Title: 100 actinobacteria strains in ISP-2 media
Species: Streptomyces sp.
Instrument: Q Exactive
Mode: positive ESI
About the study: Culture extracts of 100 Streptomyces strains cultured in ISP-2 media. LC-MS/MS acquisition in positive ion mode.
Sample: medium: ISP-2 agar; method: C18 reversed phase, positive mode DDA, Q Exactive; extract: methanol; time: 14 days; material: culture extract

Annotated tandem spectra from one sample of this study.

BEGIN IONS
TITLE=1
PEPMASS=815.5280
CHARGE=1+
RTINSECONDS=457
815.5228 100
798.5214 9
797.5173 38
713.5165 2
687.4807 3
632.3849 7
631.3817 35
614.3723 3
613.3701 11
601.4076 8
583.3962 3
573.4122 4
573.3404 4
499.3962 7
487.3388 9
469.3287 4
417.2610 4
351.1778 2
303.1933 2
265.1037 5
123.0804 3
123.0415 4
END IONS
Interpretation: Ion C45H76NaO11+, likely [M+Na]+ of C45H76O11; structure open. (p = 0.97).
Peak formulas, by exact mass: 815.5228: precursor; 797.5173: C45H74NaO10+ (loss of H2O); 613.3701: C34H54NaO8+; 583.3962: C34H56NaO6+; 499.3962: C27H56NaO6+; 487.3388: C28H48NaO5+; 469.3287: C28H46NaO4+; 417.2610: C23H38NaO5+; 351.1778: C17H28NaO6+; 303.1933: C17H28NaO3+; 265.1037: C12H18NaO5+; 123.0415: C5H8NaO2+

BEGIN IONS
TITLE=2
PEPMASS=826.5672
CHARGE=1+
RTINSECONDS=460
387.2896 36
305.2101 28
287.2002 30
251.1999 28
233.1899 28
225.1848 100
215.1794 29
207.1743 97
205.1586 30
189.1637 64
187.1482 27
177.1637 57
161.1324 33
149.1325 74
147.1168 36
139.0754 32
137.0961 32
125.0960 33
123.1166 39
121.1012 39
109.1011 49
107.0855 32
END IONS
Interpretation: Ion C45H80NO12+, likely [M+NH4]+ of C45H76O12; structure open. (p = 0.96).
Peak formulas, by exact mass: 387.2896: C25H39O3+; 305.2101: C19H29O3+; 287.2002: C19H27O2+; 251.1999: C16H27O2+; 233.1899: C16H25O+; 225.1848: C14H25O2+; 215.1794: C16H23+; 207.1743: C14H23O+; 205.1586: C14H21O+; 189.1637: C14H21+; 187.1482: C14H19+; 177.1637: C13H21+; 161.1324: C12H17+; 149.1325: C11H17+; 147.1168: C11H15+; 139.0754: C8H11O2+; 137.0961: C9H13O+; 125.0960: C8H13O+; 123.1166: C9H15+; 121.1012: C9H13+; 109.1011: C8H13+; 107.0855: C8H11+

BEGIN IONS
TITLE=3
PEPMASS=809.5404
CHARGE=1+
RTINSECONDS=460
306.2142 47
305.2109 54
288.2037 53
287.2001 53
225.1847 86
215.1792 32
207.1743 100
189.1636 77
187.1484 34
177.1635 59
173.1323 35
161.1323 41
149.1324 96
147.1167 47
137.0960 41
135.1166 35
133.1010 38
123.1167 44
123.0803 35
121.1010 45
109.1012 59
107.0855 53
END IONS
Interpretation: Ion C45H77O12+, likely [M+H]+ of C45H76O12; structure open. (p = 0.96).
Peak formulas, by exact mass: 305.2109: C19H29O3+; 287.2001: C19H27O2+; 225.1847: C14H25O2+; 215.1792: C16H23+; 207.1743: C14H23O+; 189.1636: C14H21+; 187.1484: C14H19+; 177.1635: C13H21+; 173.1323: C13H17+; 161.1323: C12H17+; 149.1324: C11H17+; 147.1167: C11H15+; 137.0960: C9H13O+; 135.1166: C10H15+; 133.1010: C10H13+; 123.1167: C9H15+; 121.1010: C9H13+; 109.1012: C8H13+; 107.0855: C8H11+

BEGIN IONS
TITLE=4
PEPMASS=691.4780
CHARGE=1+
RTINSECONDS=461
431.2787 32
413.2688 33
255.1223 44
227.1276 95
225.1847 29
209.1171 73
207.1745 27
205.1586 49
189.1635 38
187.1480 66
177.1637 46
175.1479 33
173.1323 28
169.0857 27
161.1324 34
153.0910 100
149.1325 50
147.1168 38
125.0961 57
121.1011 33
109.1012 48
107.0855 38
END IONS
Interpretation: Composition C40H67O9+; not identified further. Another ion of the same compound would help confirm this. (p = 0.90).
Peak formulas, by exact mass: 431.2787: C26H39O5+; 413.2688: C26H37O4+; 255.1223: C13H19O5+; 227.1276: C12H19O4+; 225.1847: C14H25O2+; 209.1171: C12H17O3+; 207.1745: C14H23O+; 205.1586: C14H21O+; 189.1635: C14H21+; 187.1480: C14H19+; 177.1637: C13H21+; 175.1479: C13H19+; 173.1323: C13H17+; 169.0857: C9H13O3+; 161.1324: C12H17+; 153.0910: C9H13O2+; 149.1325: C11H17+; 147.1168: C11H15+; 125.0961: C8H13O+; 121.1011: C9H13+; 109.1012: C8H13+; 107.0855: C8H11+

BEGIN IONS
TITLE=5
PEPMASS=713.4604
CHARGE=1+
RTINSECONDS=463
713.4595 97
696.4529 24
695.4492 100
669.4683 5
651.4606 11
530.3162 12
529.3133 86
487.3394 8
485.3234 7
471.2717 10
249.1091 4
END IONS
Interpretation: Ion C40H66NaO9+, likely [M+Na]+ of C40H66O9; structure open. Another ion of the same compound would help confirm this. (p = 0.91).
Peak formulas, by exact mass: 713.4595: precursor; 695.4492: C40H64NaO8+ (loss of H2O); 669.4683: C39H66NaO7+ (loss of CO2); 651.4606: C39H64NaO6+ (loss of CH2O3); 529.3133: C29H46NaO7+; 487.3394: C28H48NaO5+; 485.3234: C28H46NaO5+; 471.2717: C26H40NaO6+; 249.1091: C12H18NaO4+

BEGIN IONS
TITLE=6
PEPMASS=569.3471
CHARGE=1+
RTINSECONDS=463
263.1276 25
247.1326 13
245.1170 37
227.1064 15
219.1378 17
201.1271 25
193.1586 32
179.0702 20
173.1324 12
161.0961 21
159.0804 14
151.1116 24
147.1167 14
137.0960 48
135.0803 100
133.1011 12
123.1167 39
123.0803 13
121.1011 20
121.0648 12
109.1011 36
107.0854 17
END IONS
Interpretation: Composition C34H49O7+; not identified further. (p = 1.00).
Peak formulas, by exact mass: 263.1276: C15H19O4+; 247.1326: C15H19O3+; 245.1170: C15H17O3+; 227.1064: C15H15O2+; 219.1378: C14H19O2+; 201.1271: C14H17O+; 193.1586: C13H21O+; 179.0702: C10H11O3+; 173.1324: C13H17+; 161.0961: C11H13O+; 159.0804: C11H11O+; 151.1116: C10H15O+; 147.1167: C11H15+; 137.0960: C9H13O+; 135.0803: C9H11O+; 133.1011: C10H13+; 123.1167: C9H15+; 121.1011: C9H13+; 121.0648: C8H9O+; 109.1011: C8H13+; 107.0854: C8H11+

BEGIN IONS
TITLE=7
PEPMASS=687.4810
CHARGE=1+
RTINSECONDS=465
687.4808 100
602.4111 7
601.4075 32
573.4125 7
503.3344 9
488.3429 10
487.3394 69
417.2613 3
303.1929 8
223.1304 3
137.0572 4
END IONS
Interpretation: Not annotated.

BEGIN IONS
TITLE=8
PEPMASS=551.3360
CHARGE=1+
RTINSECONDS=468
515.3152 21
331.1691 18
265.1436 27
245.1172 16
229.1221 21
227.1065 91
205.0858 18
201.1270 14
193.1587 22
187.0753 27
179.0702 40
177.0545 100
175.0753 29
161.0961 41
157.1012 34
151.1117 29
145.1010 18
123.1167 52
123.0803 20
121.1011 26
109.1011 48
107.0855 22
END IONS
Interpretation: Ion C34H47O6+, likely [M+H]+ of C34H46O6; structure open. (p = 0.95).
Peak formulas, by exact mass: 515.3152: C34H43O4+ (loss of 2 H2O); 331.1691: C23H23O2+; 265.1436: C15H21O4+; 245.1172: C15H17O3+; 229.1221: C15H17O2+; 227.1065: C15H15O2+; 205.0858: C12H13O3+; 201.1270: C14H17O+; 193.1587: C13H21O+; 187.0753: C12H11O2+; 179.0702: C10H11O3+; 177.0545: C10H9O3+; 175.0753: C11H11O2+; 161.0961: C11H13O+; 157.1012: C12H13+; 151.1117: C10H15O+; 145.1010: C11H13+; 123.1167: C9H15+; 121.1011: C9H13+; 109.1011: C8H13+; 107.0855: C8H11+

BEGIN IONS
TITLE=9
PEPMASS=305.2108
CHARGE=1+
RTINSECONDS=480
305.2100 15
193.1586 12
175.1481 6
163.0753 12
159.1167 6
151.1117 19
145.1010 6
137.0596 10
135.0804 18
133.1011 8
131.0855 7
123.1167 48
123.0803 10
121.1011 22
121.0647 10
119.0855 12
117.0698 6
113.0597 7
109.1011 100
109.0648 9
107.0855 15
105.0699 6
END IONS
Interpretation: Composition C19H29O3+; not identified further. (p = 1.00).
Peak formulas, by exact mass: 305.2100: precursor; 193.1586: C13H21O+; 175.1481: C13H19+; 163.0753: C10H11O2+; 159.1167: C12H15+; 151.1117: C10H15O+; 145.1010: C11H13+; 137.0596: C8H9O2+; 135.0804: C9H11O+; 133.1011: C10H13+; 131.0855: C10H11+; 123.1167: C9H15+; 121.1011: C9H13+; 121.0647: C8H9O+; 119.0855: C9H11+; 117.0698: C9H9+; 113.0597: C6H9O2+; 109.1011: C8H13+; 109.0648: C7H9O+; 107.0855: C8H11+; 105.0699: C8H9+

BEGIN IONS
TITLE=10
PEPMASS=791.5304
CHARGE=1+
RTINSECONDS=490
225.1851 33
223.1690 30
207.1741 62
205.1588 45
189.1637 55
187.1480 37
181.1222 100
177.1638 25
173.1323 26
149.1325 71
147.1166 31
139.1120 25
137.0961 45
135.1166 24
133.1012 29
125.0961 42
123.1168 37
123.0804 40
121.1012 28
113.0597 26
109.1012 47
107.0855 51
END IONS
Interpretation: Formula C45H74O11, ion [M+H]+. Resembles oligomycin A (C1CC2OC3(CCC(C)C(CC(C)O)O3)C(C)C(OC(=O)C=CC(C)C(O)C(C)C(=O)C(C)C(O)C(C)C(=O)C(C)(O)C(O)C(C)CC=CC=CC1CC)C2C) but not peak for peak; possibly an isomer.
Peak formulas, by exact mass: 225.1851: C14H25O2+; 223.1690: C14H23O2+; 207.1741: C14H23O+; 205.1588: C14H21O+; 189.1637: C14H21+; 187.1480: C14H19+; 181.1222: C11H17O2+; 177.1638: C13H21+; 149.1325: C11H17+; 147.1166: C11H15+; 139.1120: C9H15O+; 137.0961: C9H13O+; 135.1166: C10H15+; 133.1012: C10H13+; 125.0961: C8H13O+; 123.1168: C9H15+; 121.1012: C9H13+; 113.0597: C6H9O2+; 109.1012: C8H13+; 107.0855: C8H11+

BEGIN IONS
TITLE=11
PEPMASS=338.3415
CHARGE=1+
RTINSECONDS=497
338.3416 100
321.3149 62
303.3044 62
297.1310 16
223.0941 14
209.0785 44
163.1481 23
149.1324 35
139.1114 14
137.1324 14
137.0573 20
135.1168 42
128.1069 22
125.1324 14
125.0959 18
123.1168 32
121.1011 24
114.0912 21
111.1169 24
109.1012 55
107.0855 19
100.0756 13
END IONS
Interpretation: [M+H]+ of C22H43NO. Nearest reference: FA 22:1 amide; the fit is partial.
Peak formulas, by exact mass: 338.3416: precursor; 321.3149: C22H41O+ (loss of NH3); 303.3044: C22H39+ (loss of H2O + NH3); 163.1481: C12H19+; 149.1324: C11H17+; 139.1114: C9H15O+; 137.1324: C10H17+; 135.1168: C10H15+; 128.1069: C7H14NO+; 125.0959: C8H13O+; 123.1168: C9H15+; 121.1011: C9H13+; 114.0912: C6H12NO+; 111.1169: C8H15+; 109.1012: C8H13+; 107.0855: C8H11+; 100.0756: C5H10NO+

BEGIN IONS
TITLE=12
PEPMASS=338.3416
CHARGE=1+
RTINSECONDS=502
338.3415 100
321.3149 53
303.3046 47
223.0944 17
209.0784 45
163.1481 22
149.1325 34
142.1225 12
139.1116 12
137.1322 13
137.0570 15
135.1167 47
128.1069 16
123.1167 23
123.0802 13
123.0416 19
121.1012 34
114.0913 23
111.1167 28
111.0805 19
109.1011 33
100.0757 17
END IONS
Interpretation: Tentative: FA 22:1 amide (C22H43NO, [M+H]+).
Peak formulas, by exact mass: 338.3415: precursor; 321.3149: C22H41O+ (loss of NH3); 303.3046: C22H39+ (loss of H2O + NH3); 163.1481: C12H19+; 149.1325: C11H17+; 142.1225: C8H16NO+; 139.1116: C9H15O+; 137.1322: C10H17+; 135.1167: C10H15+; 128.1069: C7H14NO+; 123.1167: C9H15+; 121.1012: C9H13+; 114.0913: C6H12NO+; 111.1167: C8H15+; 109.1011: C8H13+

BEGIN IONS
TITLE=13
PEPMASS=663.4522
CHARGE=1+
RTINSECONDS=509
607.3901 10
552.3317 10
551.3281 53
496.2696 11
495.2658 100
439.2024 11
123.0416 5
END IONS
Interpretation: Putatively Tris(2,4-di-tert-butylphenyl)phosphate (C42H63O4P, [M+H]+): CC(C)(C)c1ccc(OP(=O)(Oc2ccc(C(C)(C)C)cc2C(C)(C)C)Oc2ccc(C(C)(C)C)cc2C(C)(C)C)c(C(C)(C)C)c1.
Peak formulas, by exact mass: 607.3901: C38H56O4P+ (loss of C4H8); 551.3281: C34H48O4P+; 495.2658: C30H40O4P+; 439.2024: C26H32O4P+

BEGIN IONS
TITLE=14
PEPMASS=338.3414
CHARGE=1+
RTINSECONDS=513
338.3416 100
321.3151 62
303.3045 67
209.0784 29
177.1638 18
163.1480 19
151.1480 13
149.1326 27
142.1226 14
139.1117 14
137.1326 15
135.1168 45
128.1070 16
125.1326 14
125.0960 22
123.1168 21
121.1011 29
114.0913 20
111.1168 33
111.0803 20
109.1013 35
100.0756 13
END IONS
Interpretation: [M+H]+ of C22H43NO. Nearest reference: FA 22:1 amide; the fit is partial. The chain is known only by its carbons and double bonds.
Peak formulas, by exact mass: 338.3416: precursor; 321.3151: C22H41O+ (loss of NH3); 303.3045: C22H39+ (loss of H2O + NH3); 177.1638: C13H21+; 163.1480: C12H19+; 149.1326: C11H17+; 142.1226: C8H16NO+; 139.1117: C9H15O+; 137.1326: C10H17+; 135.1168: C10H15+; 128.1070: C7H14NO+; 125.0960: C8H13O+; 123.1168: C9H15+; 121.1011: C9H13+; 114.0913: C6H12NO+; 111.1168: C8H15+; 109.1013: C8H13+; 100.0756: C5H10NO+
